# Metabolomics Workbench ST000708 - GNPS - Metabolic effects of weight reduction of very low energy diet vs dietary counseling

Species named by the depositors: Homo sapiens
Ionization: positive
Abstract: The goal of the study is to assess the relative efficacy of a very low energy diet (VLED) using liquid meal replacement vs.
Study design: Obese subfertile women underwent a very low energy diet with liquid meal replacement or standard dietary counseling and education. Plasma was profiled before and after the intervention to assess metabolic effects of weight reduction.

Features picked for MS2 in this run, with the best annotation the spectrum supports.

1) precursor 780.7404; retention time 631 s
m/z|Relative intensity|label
71.087|1|
85.102|1|
169.200|1|
281.276|1|
481.466|26|
495.439|10|C31H59O4+
507.276|1|
507.476|89|C33H63O3+
509.497|23|
509.541|2|
521.450|16|
523.457|3|
535.506|40|C35H67O3+
537.526|16|C35H69O3+
537.558|3|
551.499|1|
563.539|62|C37H71O3+
563.587|1|
565.531|1|
577.525|1|
579.553|1|
591.606|1|
745.624|2|
763.721|30|
780.745|100|C49H98NO5+ precursor
C49H98NO5+; most likely C49H94O5 as [M+NH4]+. No structure assigned. (p = 0.96)

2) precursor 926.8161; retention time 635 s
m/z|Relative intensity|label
203.180|1|
217.195|1|
265.254|1|
289.254|1|
297.258|2|C22H33+
313.272|2|C19H37O3+
315.269|5|C22H35O+
339.289|2|C21H39O3+
341.304|1|
371.295|1|
551.503|1|
575.504|1|
577.520|29|
579.532|3|C37H71O4+
599.504|1|
601.520|1|
603.536|9|C39H71O4+
605.552|3|
625.519|8|C41H69O4+
627.535|30|C41H71O4+
629.551|4|C41H73O4+
631.567|1|
653.551|29|C43H73O4+
655.568|1|
891.777|3|C59H103O5+ (H2O + NH3 lost)
909.792|27|C59H105O6+ (NH3 lost)
923.858|2|
926.816|100|C59H108NO6+ precursor
Composition C59H108NO6+; not identified further. (p = 1.00)

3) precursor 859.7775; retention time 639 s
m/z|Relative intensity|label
265.254|1|
313.272|1|
509.495|1|
510.499|1|
559.504|1|
560.494|1|
560.524|1|
561.523|2|C37H69O3+
562.522|2|
563.538|2|C37H71O3+
564.549|3|
575.507|3|
577.520|35|C37H69O4+
579.536|5|C37H71O4+
585.521|2|C39H69O3+
586.528|4|C39H70O3+•
588.546|1|
599.497|1|
600.502|2|
601.499|1|
601.522|1|
603.533|22|C39H71O4+
614.558|1|
841.760|4|C55H101O5+ (H2O lost)
842.757|6|
855.744|1|
857.071|1|
859.776|100|C55H103O6+ precursor
Tentative composition C55H103O6+. This ion alone may not settle the call. (p = 0.73)

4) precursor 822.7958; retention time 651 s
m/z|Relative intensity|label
521.453|2|
523.461|4|
523.511|41|
535.494|4|
537.517|24|
549.523|100|C36H69O3+
551.497|2|
551.537|12|C36H71O3+
563.537|59|C37H71O3+
565.520|2|
577.549|31|
579.596|1|
591.577|2|
805.707|2|
805.757|20|C52H101O5+ (NH3 lost)
805.835|2|
Tentative composition C52H104NO5+.

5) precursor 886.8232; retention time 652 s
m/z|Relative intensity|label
313.271|3|
315.264|4|
341.305|2|
535.510|2|
537.523|100|C35H69O3+
561.522|2|
563.537|24|C37H71O3+
565.554|2|
585.515|2|
587.540|44|C39H71O3+
589.554|69|C39H73O3+
591.569|30|C39H75O3+
599.499|16|
600.492|3|
600.513|3|
601.514|17|C39H69O4+
603.531|6|C39H71O4+
613.553|63|C41H73O3+
615.572|2|
627.533|23|
628.541|20|C41H72O4+•
629.542|27|
641.586|2|
851.782|2|
869.796|86|C57H105O5+ (NH3 lost)
883.756|5|
883.953|2|
Tentative composition C57H108NO5+.

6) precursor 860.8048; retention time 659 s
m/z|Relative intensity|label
240.271|2|
268.299|2|
563.543|1|
575.503|72|C37H67O4+
577.518|23|C37H69O4+
579.536|2|
587.546|1|
603.536|100|C39H71O4+
843.771|2|
860.808|73|C55H106NO5+ precursor
C55H106NO5+; most likely C55H102O5 as [M+NH4]+. No structure assigned. (p = 0.97)

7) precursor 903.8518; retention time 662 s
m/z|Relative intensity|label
59.062|4|
266.258|4|
601.519|6|
602.520|27|
603.533|71|C39H71O4+
604.539|100|C39H72O4+•
604.591|4|
605.554|4|
605.579|5|
606.553|26|
867.772|22|
867.801|5|
886.833|9|
886.912|7|
Composition C57H111N2O5+; not identified further. This ion alone may not settle the call. (p = 0.93)

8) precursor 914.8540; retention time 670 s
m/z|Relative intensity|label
297.258|1|
315.269|3|C22H35O+
341.306|1|
342.312|1|
547.481|1|
549.477|1|
565.554|50|C37H73O3+
575.504|8|C37H67O4+
577.520|5|C37H69O4+
591.571|1|
601.514|1|
603.535|5|C39H71O4+
613.555|16|C41H73O3+
615.566|2|
617.598|1|
627.535|6|
628.541|7|C41H72O4+•
629.544|15|
631.565|8|C41H75O4+
641.587|13|C43H77O3+
655.566|7|
656.570|1|
657.582|19|C43H77O4+
879.828|1|
897.828|27|C59H109O5+ (NH3 lost)
897.906|1|
911.988|1|
914.852|100|C59H112NO5+ precursor
Tentative composition C59H112NO5+.

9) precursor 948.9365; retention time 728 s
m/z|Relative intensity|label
563.537|17|C37H71O3+
565.556|3|
577.517|7|
579.530|2|
591.574|3|
647.633|5|C43H83O3+
649.649|33|C43H85O3+
661.615|2|
663.625|7|C43H83O4+
675.662|100|C45H87O3+
689.646|2|
931.904|12|C61H119O5+ (NH3 lost)
948.933|62|C61H122NO5+ precursor
Tentative composition C61H122NO5+.
